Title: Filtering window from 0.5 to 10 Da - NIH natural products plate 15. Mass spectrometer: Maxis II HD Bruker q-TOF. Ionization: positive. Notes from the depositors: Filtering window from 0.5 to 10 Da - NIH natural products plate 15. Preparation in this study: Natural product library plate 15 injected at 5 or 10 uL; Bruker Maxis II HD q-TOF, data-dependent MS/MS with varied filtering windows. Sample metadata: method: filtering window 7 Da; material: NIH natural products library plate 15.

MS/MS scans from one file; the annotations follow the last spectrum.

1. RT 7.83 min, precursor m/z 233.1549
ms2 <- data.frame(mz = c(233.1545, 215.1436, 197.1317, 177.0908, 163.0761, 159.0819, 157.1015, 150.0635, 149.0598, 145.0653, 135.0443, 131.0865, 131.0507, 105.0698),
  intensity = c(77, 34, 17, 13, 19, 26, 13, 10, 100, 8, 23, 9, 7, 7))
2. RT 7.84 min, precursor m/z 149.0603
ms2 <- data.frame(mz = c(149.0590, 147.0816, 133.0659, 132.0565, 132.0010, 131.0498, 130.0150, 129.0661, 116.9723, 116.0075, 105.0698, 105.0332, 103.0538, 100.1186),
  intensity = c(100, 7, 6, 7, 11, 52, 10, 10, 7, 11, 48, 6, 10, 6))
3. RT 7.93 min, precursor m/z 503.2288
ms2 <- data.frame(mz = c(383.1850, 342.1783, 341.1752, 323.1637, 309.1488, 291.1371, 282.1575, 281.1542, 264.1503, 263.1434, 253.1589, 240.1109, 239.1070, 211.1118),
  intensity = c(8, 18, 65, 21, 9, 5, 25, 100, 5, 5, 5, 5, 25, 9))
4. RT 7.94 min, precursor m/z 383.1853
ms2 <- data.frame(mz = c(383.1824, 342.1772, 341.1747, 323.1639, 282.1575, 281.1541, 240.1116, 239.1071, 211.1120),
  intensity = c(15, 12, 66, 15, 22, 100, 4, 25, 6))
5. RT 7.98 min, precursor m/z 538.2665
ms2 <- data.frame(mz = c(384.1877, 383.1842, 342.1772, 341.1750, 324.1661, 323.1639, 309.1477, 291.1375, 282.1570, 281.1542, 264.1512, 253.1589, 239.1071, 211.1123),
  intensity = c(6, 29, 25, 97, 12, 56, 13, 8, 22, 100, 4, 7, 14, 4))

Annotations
1 (233.1549): The ion is C15H21O2+.
Peak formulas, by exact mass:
233.1545 = C15H21O2+ (precursor)
215.1436 = C15H19O+
197.1317 = C15H17+
177.0908 = C11H13O2+
163.0761 = C10H11O2+
159.0819 = C11H11O+
157.1015 = C12H13+
149.0598 = C9H9O2+
145.0653 = C10H9O+
135.0443 = C8H7O2+
131.0865 = C10H11+
105.0698 = C8H9+
2 (149.0603): Ion C9H9O2+, likely [M+H]+ of C9H8O2; structure open.
Peak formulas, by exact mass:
149.0590 = C9H9O2+ (precursor)
132.0565 = C9H8O+•
131.0498 = C9H7O+
105.0698 = C8H9+
105.0332 = C7H5O+
103.0538 = C8H7+
3 (503.2288): Level 2: C27H36O10 | [M+H-H2O]+ | COC(=O)C1(C)C(OC(C)=O)CC(OC(C)=O)C2(C)c3c(O)cc(C(C)C)cc3C(O)C(OC(C)=O)C12. Class: Lipids and lipid-like molecules > Steroids and steroid derivatives.
Peak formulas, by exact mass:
383.1850 = C23H27O5+
341.1752 = C21H25O4+
323.1637 = C21H23O3+
309.1488 = C20H21O3+
291.1371 = C20H19O2+
281.1542 = C19H21O2+
263.1434 = C19H19O+
253.1589 = C18H21O+
239.1070 = C16H15O2+
211.1118 = C15H15O+
4 (383.1853): The ion is C23H27O5+. Likely class: Prenol lipids. (p = 0.99).
Peak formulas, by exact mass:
383.1824 = C23H27O5+ (precursor)
341.1747 = C21H25O4+
323.1639 = C21H23O3+
281.1541 = C19H21O2+
239.1071 = C16H15O2+
211.1120 = C15H15O+
Possible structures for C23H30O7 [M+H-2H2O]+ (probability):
COC(=O)C1(C)CCC(=O)C2(C)c3c(O)cc(C(C)C)cc3C(O)C(OC(C)=O)C12 (0.27)
none of these (0.73)
5 (538.2665): The ion is C27H40NO10+. Likely class: Steroids and steroid derivatives. (p = 1.00).
Peak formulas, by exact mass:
341.1750 = C21H25O4+
291.1375 = C20H19O2+
281.1542 = C19H21O2+
253.1589 = C18H21O+
239.1071 = C16H15O2+
211.1123 = C15H15O+
